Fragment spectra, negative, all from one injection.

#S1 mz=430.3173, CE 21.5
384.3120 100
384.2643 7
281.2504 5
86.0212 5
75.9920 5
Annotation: The ion is C23H44NO6-. It comes off at 4.7 min.
Peak formulas, by exact mass: 384.3120: C22H42NO4- (CH2O2 lost)

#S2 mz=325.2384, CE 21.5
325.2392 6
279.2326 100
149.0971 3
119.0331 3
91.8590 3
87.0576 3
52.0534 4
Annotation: The ion is C19H33O4-. It comes off at 5.5 min.
Peak formulas, by exact mass: 279.2326: C18H31O2- (CH2O2 lost) | 325.2392: precursor

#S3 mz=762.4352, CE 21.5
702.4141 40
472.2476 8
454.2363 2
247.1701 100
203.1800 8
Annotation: Head-group and chain ions give phosphatidylcholine: PC 16:4_16:4, C40H64NO8P, [M+HCOO]-. Double-bond positions are not determined. It comes off at 6.4 min.
Peak formulas, by exact mass: 203.1800: C15H23- | 247.1701: C16H23O2- | 472.2476: C23H39NO7P- | 702.4141: C39H61NO8P- (C2H4O2 lost)

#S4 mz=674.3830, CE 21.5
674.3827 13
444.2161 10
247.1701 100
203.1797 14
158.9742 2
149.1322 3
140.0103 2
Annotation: [M-H]- of PE 16:4_16:4, C37H58NO8P (rule-based lipid annotation). Double-bond positions are not determined. It comes off at 6.5 min.
Peak formulas, by exact mass: 203.1797: C15H23- | 247.1701: C16H23O2- | 444.2161: C21H35NO7P- | 674.3827: precursor

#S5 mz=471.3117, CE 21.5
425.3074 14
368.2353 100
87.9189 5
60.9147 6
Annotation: The ion is C29H43O5-. It comes off at 6.8 min.
Peak formulas, by exact mass: 368.2353: C24H32O3-•

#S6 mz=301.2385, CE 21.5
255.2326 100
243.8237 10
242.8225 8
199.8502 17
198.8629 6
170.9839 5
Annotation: The ion is C17H33O4-. Class: Fatty Acyls. It comes off at 6.8 min.
Peak formulas, by exact mass: 255.2326: C16H31O2- (CH2O2 lost)

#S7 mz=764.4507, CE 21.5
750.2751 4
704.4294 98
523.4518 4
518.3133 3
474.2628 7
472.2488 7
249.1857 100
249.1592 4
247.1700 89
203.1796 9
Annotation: PC 16:3_16:4, C40H66NO8P, [M+HCOO]-; phosphatidylcholine by its class-specific fragments. Chain lengths come from the fragments; sn-positions and double-bond positions are open. It comes off at 6.9 min.
Peak formulas, by exact mass: 203.1796: C15H23- | 247.1700: C16H23O2- | 249.1857: C16H25O2- | 474.2628: C23H41NO7P- | 704.4294: C39H63NO8P- (C2H4O2 lost)

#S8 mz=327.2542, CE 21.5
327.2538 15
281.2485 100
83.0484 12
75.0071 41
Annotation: The ion is C19H35O4-. It comes off at 6.9 min.
Peak formulas, by exact mass: 281.2485: C18H33O2- (CH2O2 lost) | 327.2538: precursor

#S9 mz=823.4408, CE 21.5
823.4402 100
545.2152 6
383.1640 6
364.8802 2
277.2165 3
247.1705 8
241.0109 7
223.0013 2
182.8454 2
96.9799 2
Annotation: Head-group and chain ions give phosphatidylinositol: PI 16:4_18:3, C43H69O13P, [M-H]-. It comes off at 7.4 min.
Peak formulas, by exact mass: 223.0013: C6H8O7P- | 241.0109: C6H10O8P- | 247.1705: C16H23O2- | 277.2165: C18H29O2- | 383.1640: C26H23O3- | 545.2152: C25H38O11P- | 823.4402: precursor

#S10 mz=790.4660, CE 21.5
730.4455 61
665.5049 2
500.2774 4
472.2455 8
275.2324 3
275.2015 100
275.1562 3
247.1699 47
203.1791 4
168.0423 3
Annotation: Head-group and chain ions give phosphatidylcholine: PC 16:4_18:4, C42H68NO8P, [M+HCOO]-. It comes off at 7.5 min.
Peak formulas, by exact mass: 247.1699: C16H23O2- | 275.2015: C18H27O2- | 472.2455: C23H39NO7P- | 500.2774: C25H43NO7P- | 730.4455: C41H65NO8P- (C2H4O2 lost)

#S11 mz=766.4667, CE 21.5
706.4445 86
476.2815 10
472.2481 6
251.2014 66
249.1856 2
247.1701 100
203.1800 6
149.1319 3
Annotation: [M+HCOO]- of PC 16:2_16:4, C40H68NO8P (rule-based lipid annotation). Chain lengths come from the fragments; sn-positions and double-bond positions are open. It comes off at 8.0 min.
Peak formulas, by exact mass: 203.1800: C15H23- | 247.1701: C16H23O2- | 251.2014: C16H27O2- | 472.2481: C23H39NO7P- | 706.4445: C39H65NO8P- (C2H4O2 lost)

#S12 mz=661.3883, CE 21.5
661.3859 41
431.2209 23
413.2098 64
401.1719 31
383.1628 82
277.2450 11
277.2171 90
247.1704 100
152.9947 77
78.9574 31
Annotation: PA 16:4_18:3, C37H59O8P, [M-H]-; phosphatidic acid by its class-specific fragments. It comes off at 8.4 min.
Peak formulas, by exact mass: 247.1704: C16H23O2- | 277.2171: C18H29O2- | 383.1628: C19H28O6P- | 413.2098: C21H34O6P- | 431.2209: C21H36O7P- | 661.3859: precursor

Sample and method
Organism or sample type: Solanum lycopersicum
MS platform: Thermo Q Exactive Plus Orbitrap
Treatment: hypoxia (48 h waterlogging)
Material: roots
Strain: Moneymaker
Method: C30 reversed phase, negative mode
Extract: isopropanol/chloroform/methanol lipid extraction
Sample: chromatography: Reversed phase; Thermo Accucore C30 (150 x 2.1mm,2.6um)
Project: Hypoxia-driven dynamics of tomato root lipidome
